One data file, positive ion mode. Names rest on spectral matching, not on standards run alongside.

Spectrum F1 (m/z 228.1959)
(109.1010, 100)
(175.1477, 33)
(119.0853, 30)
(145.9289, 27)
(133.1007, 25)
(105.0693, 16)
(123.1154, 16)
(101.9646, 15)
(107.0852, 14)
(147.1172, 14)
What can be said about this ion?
Ion formula C13H26NO2+; adduct and structure open. Elutes at 6.6 min.
Annotated peaks: m/z 105.0693 C8H9+; m/z 107.0852 C8H11+; m/z 109.1010 C8H13+; m/z 119.0853 C9H11+; m/z 133.1007 C10H13+ (C3H13NO2 lost); m/z 147.1172 C11H15+ (C2H11NO2 lost); m/z 175.1477 C13H19+ (2 H2O + NH3 lost)

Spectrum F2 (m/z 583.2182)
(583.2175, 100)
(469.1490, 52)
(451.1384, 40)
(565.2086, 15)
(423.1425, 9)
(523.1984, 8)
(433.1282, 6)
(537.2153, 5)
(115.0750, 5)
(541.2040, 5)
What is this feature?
Ion C31H35O11+, likely [M+H]+ of C31H34O11; structure open. Elutes at 5.1 min.
Annotated peaks: m/z 115.0750 C6H11O2+; m/z 423.1425 C24H23O7+; m/z 433.1282 C25H21O7+; m/z 451.1384 C25H23O8+; m/z 469.1490 C25H25O9+; m/z 565.2086 C31H33O10+ (H2O lost); m/z 583.2175 precursor

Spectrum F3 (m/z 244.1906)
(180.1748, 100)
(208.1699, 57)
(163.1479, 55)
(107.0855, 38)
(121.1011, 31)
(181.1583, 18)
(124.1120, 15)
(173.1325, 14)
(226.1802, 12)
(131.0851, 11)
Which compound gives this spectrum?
Ion C13H26NO3+, likely [M+H]+ of C13H25NO3; structure open. Likely class: Fatty Acyls. Elutes at 5.9 min.
Annotated peaks: m/z 107.0855 C8H11+; m/z 121.1011 C9H13+; m/z 124.1120 C8H14N+; m/z 131.0851 C10H11+; m/z 163.1479 C12H19+ (CH7NO3 lost); m/z 173.1325 C13H17+ (H9NO3 lost); m/z 180.1748 C12H22N+ (CH2O2 + H2O lost); m/z 181.1583 C12H21O+ (CH5NO2 lost); m/z 208.1699 C13H22NO+ (2 H2O lost); m/z 226.1802 C13H24NO2+ (H2O lost)
Candidates for C13H25NO3 [M+H]+, with the chance of each: 13-amino-13-oxotridecanoic acid, NC(=O)CCCCCCCCCCCC(=O)O (in silico) 18%; 12-(methylamino)-12-oxododecanoic acid, CNC(=O)CCCCCCCCCCC(=O)O 3%; something else 79%

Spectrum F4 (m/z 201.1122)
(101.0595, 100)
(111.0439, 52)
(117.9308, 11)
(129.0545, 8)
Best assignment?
Ion formula C10H17O4+; adduct and structure open. Elutes at 2.3 min.
Annotated peaks: m/z 101.0595 C5H9O2+; m/z 111.0439 C6H7O2+ (C4H10O2 lost); m/z 129.0545 C6H9O3+ (C4H8O lost)

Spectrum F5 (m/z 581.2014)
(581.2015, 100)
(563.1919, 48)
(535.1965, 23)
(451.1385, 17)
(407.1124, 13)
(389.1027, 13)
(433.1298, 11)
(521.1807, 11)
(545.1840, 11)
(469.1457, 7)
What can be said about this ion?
Ion formula C31H33O11+; adduct and structure open. Another ion of the same compound would help confirm this. Elutes at 7.3 min.
Annotated peaks: m/z 389.1027 C23H17O6+; m/z 407.1124 C23H19O7+; m/z 451.1385 C25H23O8+; m/z 521.1807 C29H29O9+ (C2H4O2 lost); m/z 535.1965 C30H31O9+ (CH2O2 lost); m/z 563.1919 C31H31O10+ (H2O lost); m/z 581.2015 precursor

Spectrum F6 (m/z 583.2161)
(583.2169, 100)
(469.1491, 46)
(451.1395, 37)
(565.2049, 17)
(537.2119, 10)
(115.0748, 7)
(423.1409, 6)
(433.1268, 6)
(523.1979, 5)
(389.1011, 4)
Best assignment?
Ion C31H35O11+, likely [M+H]+ of C31H34O11; structure open. Elutes at 6.8 min.
Annotated peaks: m/z 115.0748 C6H11O2+; m/z 389.1011 C23H17O6+; m/z 433.1268 C25H21O7+; m/z 451.1395 C25H23O8+; m/z 469.1491 C25H25O9+; m/z 523.1979 C29H31O9+ (C2H4O2 lost); m/z 537.2119 C30H33O9+ (CH2O2 lost); m/z 565.2049 C31H33O10+ (H2O lost); m/z 583.2169 precursor

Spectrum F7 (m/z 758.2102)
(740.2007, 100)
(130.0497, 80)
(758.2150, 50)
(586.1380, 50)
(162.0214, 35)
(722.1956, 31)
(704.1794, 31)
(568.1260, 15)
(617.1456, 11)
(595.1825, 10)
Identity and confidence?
Best formula C37H31F3N7O6P as [M+H]+; not identified further. Elutes at 6.2 min.
Annotated peaks: m/z 130.0497 C5H8NO3+; m/z 704.1794 C37H26F3N7O3P+ (3 H2O lost); m/z 740.2007 C37H30F3N7O5P+ (H2O lost); m/z 758.2150 precursor

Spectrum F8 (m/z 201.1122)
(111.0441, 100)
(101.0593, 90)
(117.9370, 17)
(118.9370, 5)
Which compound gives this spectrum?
Ion formula C10H17O4+; adduct and structure open. Elutes at 2.5 min.
Annotated peaks: m/z 101.0593 C5H9O2+; m/z 111.0441 C6H7O2+ (C4H10O2 lost)

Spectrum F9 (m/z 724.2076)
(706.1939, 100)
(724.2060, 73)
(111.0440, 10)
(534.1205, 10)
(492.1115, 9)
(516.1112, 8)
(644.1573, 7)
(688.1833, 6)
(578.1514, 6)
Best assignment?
No annotation. Elutes at 6.5 min.

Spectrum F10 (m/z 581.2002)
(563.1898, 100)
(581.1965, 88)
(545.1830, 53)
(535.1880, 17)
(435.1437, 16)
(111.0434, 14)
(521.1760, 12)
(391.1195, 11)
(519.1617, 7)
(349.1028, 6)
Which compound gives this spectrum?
Ion C27H28F2N8O3P+; neutral C27H27F2N8O3P, RDBE 18; structure open. Elutes at 6.8 min.
Annotated peaks: m/z 535.1880 C26H27FN7O3P+•; m/z 581.1965 precursor

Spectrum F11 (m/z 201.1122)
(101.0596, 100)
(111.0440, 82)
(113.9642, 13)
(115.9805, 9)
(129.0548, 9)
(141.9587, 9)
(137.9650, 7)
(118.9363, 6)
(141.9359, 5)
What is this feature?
Ion formula C10H17O4+; adduct and structure open. Elutes at 0.8 min.
Annotated peaks: m/z 101.0596 C5H9O2+; m/z 111.0440 C6H7O2+ (C4H10O2 lost); m/z 129.0548 C6H9O3+ (C4H8O lost)

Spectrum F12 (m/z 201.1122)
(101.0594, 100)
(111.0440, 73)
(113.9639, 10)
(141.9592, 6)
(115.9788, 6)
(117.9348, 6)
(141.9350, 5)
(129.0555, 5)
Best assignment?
Ion formula C10H17O4+; adduct and structure open. Elutes at 0.8 min.
Annotated peaks: m/z 101.0594 C5H9O2+; m/z 111.0440 C6H7O2+ (C4H10O2 lost); m/z 129.0555 C6H9O3+ (C4H8O lost)

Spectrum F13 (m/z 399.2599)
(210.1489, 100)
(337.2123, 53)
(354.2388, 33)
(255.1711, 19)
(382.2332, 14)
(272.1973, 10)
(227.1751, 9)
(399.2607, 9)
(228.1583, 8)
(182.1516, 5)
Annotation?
Ion C19H35N4O5+, likely [M+H]+ of C19H34N4O5; structure open. Likely class: Carboxylic acids and derivatives. Elutes at 3.7 min.
Annotated peaks: m/z 210.1489 C12H20NO2+; m/z 227.1751 C12H23N2O2+; m/z 255.1711 C13H23N2O3+; m/z 272.1973 C13H26N3O3+; m/z 337.2123 C18H29N2O4+ (CH6N2O lost); m/z 354.2388 C18H32N3O4+ (CH3NO lost); m/z 382.2332 C19H32N3O5+ (NH3 lost); m/z 399.2607 precursor

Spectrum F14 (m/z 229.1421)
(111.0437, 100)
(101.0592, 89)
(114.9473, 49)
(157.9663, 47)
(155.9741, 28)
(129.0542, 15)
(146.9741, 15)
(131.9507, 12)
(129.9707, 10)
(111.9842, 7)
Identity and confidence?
Unknown. Elutes at 0.9 min.

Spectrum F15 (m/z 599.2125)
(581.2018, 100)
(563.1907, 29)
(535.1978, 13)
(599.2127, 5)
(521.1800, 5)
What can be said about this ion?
Ion C31H35O12+, likely [M+H]+ of C31H34O12; structure open. Elutes at 7.3 min.
Annotated peaks: m/z 521.1800 C29H29O9+ (C2H6O3 lost); m/z 535.1978 C30H31O9+ (CH2O2 + H2O lost); m/z 563.1907 C31H31O10+ (2 H2O lost); m/z 581.2018 C31H33O11+ (H2O lost); m/z 599.2127 precursor

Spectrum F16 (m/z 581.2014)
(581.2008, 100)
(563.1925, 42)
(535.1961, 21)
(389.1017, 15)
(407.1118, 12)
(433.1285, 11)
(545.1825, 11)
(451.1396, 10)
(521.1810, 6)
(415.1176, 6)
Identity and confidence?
Ion formula C31H33O11+; adduct and structure open. Another ion of the same compound would help confirm this. Elutes at 7.3 min.
Annotated peaks: m/z 389.1017 C23H17O6+; m/z 407.1118 C23H19O7+; m/z 415.1176 C25H19O6+; m/z 433.1285 C25H21O7+; m/z 451.1396 C25H23O8+; m/z 521.1810 C29H29O9+ (C2H4O2 lost); m/z 535.1961 C30H31O9+ (CH2O2 lost); m/z 545.1825 C31H29O9+ (2 H2O lost); m/z 563.1925 C31H31O10+ (H2O lost); m/z 581.2008 precursor

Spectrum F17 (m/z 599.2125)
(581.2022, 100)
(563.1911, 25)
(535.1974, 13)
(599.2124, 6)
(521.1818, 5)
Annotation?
Ion C31H35O12+, likely [M+H]+ of C31H34O12; structure open. Elutes at 7.3 min.
Annotated peaks: m/z 521.1818 C29H29O9+ (C2H6O3 lost); m/z 535.1974 C30H31O9+ (CH2O2 + H2O lost); m/z 563.1911 C31H31O10+ (2 H2O lost); m/z 581.2022 C31H33O11+ (H2O lost); m/z 599.2124 precursor

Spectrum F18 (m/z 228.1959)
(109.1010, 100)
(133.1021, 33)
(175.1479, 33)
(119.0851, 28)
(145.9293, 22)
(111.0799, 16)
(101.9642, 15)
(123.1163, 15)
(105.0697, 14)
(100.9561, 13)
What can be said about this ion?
Ion formula C13H26NO2+; adduct and structure open. Elutes at 6.6 min.
Annotated peaks: m/z 105.0697 C8H9+; m/z 109.1010 C8H13+; m/z 111.0799 C7H11O+; m/z 119.0851 C9H11+; m/z 123.1163 C9H15+; m/z 175.1479 C13H19+ (2 H2O + NH3 lost)

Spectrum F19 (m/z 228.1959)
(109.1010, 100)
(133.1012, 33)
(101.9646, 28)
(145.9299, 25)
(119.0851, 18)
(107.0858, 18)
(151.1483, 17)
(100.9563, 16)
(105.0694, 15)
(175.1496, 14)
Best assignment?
Ion formula C13H26NO2+; adduct and structure open. Elutes at 6.7 min.
Annotated peaks: m/z 105.0694 C8H9+; m/z 107.0858 C8H11+; m/z 109.1010 C8H13+; m/z 119.0851 C9H11+; m/z 133.1012 C10H13+ (C3H13NO2 lost); m/z 151.1483 C11H19+ (C2H7NO2 lost)

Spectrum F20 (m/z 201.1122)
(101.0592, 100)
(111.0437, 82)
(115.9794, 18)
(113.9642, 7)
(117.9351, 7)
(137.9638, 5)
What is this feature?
Ion formula C10H17O4+; adduct and structure open. Elutes at 0.7 min.
Annotated peaks: m/z 101.0592 C5H9O2+; m/z 111.0437 C6H7O2+ (C4H10O2 lost)

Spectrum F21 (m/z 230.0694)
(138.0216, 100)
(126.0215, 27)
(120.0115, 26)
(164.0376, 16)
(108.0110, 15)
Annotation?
Neutral formula C6H15NO6S ([M+H]+); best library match TES, SMILES O=S(=O)(O)CCNC(CO)(CO)CO. Class: Organic sulfonic acids and derivatives. Elutes at 0.6 min.
Annotated peaks: m/z 108.0110 C2H6NO2S+; m/z 120.0115 C3H6NO2S+; m/z 126.0215 C2H8NO3S+; m/z 138.0216 C3H8NO3S+ (C3H8O3 lost); m/z 164.0376 C5H10NO3S+ (CH6O3 lost)

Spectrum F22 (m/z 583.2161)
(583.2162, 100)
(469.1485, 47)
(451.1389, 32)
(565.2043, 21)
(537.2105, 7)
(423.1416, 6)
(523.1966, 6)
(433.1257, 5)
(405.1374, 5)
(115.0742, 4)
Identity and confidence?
Ion C31H35O11+, likely [M+H]+ of C31H34O11; structure open. Elutes at 6.8 min.
Annotated peaks: m/z 405.1374 C17H25O11+; m/z 451.1389 C25H23O8+; m/z 469.1485 C25H25O9+; m/z 523.1966 C29H31O9+ (C2H4O2 lost); m/z 537.2105 C30H33O9+ (CH2O2 lost); m/z 565.2043 C31H33O10+ (H2O lost); m/z 583.2162 precursor

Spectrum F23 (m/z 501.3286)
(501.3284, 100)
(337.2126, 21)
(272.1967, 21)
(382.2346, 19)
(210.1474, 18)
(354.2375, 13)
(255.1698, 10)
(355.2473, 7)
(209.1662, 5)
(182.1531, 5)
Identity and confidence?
No confident match or formula. Elutes at 4.3 min.

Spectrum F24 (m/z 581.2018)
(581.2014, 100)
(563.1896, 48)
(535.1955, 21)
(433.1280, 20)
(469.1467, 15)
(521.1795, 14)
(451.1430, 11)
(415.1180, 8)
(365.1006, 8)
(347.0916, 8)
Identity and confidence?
Ion formula C31H33O11+; adduct and structure open. Another ion of the same compound would help confirm this. Elutes at 5.6 min.
Annotated peaks: m/z 347.0916 C21H15O5+; m/z 365.1006 C21H17O6+; m/z 415.1180 C25H19O6+; m/z 433.1280 C25H21O7+; m/z 521.1795 C29H29O9+ (C2H4O2 lost); m/z 535.1955 C30H31O9+ (CH2O2 lost); m/z 563.1896 C31H31O10+ (H2O lost); m/z 581.2014 precursor

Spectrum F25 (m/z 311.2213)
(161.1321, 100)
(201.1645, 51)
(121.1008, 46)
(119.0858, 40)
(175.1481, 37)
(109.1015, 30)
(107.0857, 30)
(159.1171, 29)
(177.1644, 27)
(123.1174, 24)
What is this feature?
Ion formula C18H31O4+; adduct and structure open. Elutes at 5.6 min.
Annotated peaks: m/z 107.0857 C8H11+; m/z 109.1015 C8H13+; m/z 119.0858 C9H11+; m/z 121.1008 C9H13+; m/z 123.1174 C9H15+; m/z 159.1171 C12H15+; m/z 161.1321 C12H17+; m/z 175.1481 C13H19+; m/z 177.1644 C13H21+; m/z 201.1645 C15H21+

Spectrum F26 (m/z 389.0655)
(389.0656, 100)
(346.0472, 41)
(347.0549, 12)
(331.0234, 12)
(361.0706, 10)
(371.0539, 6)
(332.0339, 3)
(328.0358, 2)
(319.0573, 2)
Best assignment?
Ion C22H13O7+, likely [M+H]+ of C22H12O7; structure open. Elutes at 4.9 min.
Annotated peaks: m/z 347.0549 C20H11O6+ (C2H2O lost); m/z 361.0706 C21H13O6+ (CO lost); m/z 389.0656 precursor

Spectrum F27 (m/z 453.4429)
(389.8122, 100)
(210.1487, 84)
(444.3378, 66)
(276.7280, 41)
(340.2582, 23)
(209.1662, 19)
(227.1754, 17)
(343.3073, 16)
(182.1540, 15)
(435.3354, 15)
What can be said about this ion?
Unassigned. Elutes at 4.7 min.

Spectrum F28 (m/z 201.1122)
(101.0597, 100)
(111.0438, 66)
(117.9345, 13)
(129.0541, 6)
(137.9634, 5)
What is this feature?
Ion formula C10H17O4+; adduct and structure open. Elutes at 1.1 min.
Annotated peaks: m/z 101.0597 C5H9O2+; m/z 111.0438 C6H7O2+ (C4H10O2 lost); m/z 129.0541 C6H9O3+ (C4H8O lost)

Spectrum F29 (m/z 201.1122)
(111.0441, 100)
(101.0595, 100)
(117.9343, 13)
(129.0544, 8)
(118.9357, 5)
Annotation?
Ion formula C10H17O4+; adduct and structure open. Elutes at 1.8 min.
Annotated peaks: m/z 101.0595 C5H9O2+; m/z 111.0441 C6H7O2+ (C4H10O2 lost); m/z 129.0544 C6H9O3+ (C4H8O lost)

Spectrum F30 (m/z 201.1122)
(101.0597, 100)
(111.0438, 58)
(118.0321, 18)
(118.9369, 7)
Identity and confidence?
Ion formula C10H17O4+; adduct and structure open. Elutes at 1.7 min.
Annotated peaks: m/z 101.0597 C5H9O2+; m/z 111.0438 C6H7O2+ (C4H10O2 lost)

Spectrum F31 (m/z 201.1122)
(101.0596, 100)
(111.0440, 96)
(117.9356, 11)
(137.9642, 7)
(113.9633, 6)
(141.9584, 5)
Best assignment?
Ion formula C10H17O4+; adduct and structure open. Elutes at 2.2 min.
Annotated peaks: m/z 101.0596 C5H9O2+; m/z 111.0440 C6H7O2+ (C4H10O2 lost)

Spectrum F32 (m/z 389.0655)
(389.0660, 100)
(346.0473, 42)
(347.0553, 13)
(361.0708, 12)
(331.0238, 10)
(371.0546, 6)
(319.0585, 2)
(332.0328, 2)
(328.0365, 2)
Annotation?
Ion formula C22H13O7+; adduct and structure open. Elutes at 4.9 min.
Annotated peaks: m/z 319.0585 C19H11O5+ (C3H2O2 lost); m/z 347.0553 C20H11O6+ (C2H2O lost); m/z 361.0708 C21H13O6+ (CO lost); m/z 389.0660 precursor

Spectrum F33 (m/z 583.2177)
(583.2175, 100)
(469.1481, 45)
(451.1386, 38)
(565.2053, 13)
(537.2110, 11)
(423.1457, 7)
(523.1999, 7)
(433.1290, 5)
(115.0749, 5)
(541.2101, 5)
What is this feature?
Ion C31H35O11+, likely [M+H]+ of C31H34O11; structure open. Elutes at 5.7 min.
Annotated peaks: m/z 115.0749 C6H11O2+; m/z 433.1290 C25H21O7+; m/z 451.1386 C25H23O8+; m/z 469.1481 C25H25O9+; m/z 537.2110 C30H33O9+ (CH2O2 lost); m/z 565.2053 C31H33O10+ (H2O lost); m/z 583.2175 precursor

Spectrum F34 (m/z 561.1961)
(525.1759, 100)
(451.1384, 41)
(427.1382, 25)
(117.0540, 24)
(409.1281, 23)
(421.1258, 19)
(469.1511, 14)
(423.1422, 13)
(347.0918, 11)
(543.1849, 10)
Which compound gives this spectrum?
Ion C28H33O12+, likely [M+H]+ of C28H32O12; structure open. Elutes at 5.4 min.
Annotated peaks: m/z 117.0540 C5H9O3+; m/z 409.1281 C23H21O7+; m/z 423.1422 C24H23O7+; m/z 427.1382 C23H23O8+; m/z 451.1384 C25H23O8+; m/z 525.1759 C28H29O10+ (2 H2O lost); m/z 543.1849 C28H31O11+ (H2O lost)

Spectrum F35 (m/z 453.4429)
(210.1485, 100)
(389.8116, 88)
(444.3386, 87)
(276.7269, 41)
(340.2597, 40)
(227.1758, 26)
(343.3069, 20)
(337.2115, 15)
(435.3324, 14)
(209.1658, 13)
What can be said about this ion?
Unassigned. Elutes at 4.6 min.

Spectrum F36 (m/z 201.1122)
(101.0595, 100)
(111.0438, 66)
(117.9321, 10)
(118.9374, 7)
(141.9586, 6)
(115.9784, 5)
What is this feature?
Ion formula C10H17O4+; adduct and structure open. Elutes at 1.0 min.
Annotated peaks: m/z 101.0595 C5H9O2+; m/z 111.0438 C6H7O2+ (C4H10O2 lost)

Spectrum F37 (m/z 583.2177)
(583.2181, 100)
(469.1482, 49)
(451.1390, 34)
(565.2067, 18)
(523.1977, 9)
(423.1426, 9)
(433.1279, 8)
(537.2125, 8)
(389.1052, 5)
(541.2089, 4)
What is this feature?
Ion C31H35O11+, likely [M+H]+ of C31H34O11; structure open. Elutes at 5.7 min.
Annotated peaks: m/z 423.1426 C24H23O7+; m/z 433.1279 C25H21O7+; m/z 451.1390 C25H23O8+; m/z 469.1482 C25H25O9+; m/z 523.1977 C29H31O9+ (C2H4O2 lost); m/z 537.2125 C30H33O9+ (CH2O2 lost); m/z 565.2067 C31H33O10+ (H2O lost); m/z 583.2181 precursor

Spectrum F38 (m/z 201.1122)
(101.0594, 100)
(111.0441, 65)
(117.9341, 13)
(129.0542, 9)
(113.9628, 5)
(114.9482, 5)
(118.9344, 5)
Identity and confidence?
Ion formula C10H17O4+; adduct and structure open. Elutes at 0.9 min.
Annotated peaks: m/z 101.0594 C5H9O2+; m/z 111.0441 C6H7O2+ (C4H10O2 lost); m/z 129.0542 C6H9O3+ (C4H8O lost)

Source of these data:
Sample origin: Streptomyces sp. MBT84
MS platform: Shimadzu 9030 QTOF mass spectrometer
Treatment: control (no catechol)
Medium: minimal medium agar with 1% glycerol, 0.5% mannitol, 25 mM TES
Material: agar culture extract
Time: 5 days
Study: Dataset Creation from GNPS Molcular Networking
